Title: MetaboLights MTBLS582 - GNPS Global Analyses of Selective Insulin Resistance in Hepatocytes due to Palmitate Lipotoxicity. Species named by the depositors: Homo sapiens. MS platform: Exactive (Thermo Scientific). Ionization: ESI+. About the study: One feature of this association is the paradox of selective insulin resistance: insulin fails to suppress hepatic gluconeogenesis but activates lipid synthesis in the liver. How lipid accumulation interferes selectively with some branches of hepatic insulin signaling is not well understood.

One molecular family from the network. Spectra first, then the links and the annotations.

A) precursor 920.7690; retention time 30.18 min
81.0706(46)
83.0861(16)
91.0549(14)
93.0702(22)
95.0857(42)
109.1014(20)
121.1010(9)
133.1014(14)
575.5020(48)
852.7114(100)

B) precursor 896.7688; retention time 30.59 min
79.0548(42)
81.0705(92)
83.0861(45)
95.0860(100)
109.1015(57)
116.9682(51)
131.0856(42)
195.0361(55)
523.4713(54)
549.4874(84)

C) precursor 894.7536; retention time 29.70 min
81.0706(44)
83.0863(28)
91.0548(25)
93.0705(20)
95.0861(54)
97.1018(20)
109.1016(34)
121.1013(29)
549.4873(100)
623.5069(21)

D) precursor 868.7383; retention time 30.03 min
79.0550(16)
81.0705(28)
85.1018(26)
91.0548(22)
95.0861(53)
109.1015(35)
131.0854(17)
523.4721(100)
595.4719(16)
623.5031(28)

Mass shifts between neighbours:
D to C: +26.0153, +C2H2
C to B: +2.0152, +H2
C to A: +26.0154, +C2H2

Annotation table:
C: Level 3: TG 54:7 | C57H96O6 | [M+NH4]+.
D: Lipid: TG 52:6 (C55H94O6, [M+NH4]+). Only the total of carbons and double bonds is known.
B: Tentative composition C57H102NO6+.
A: Composition C59H102NO6+; not identified further. Likely class: Glycerolipids.
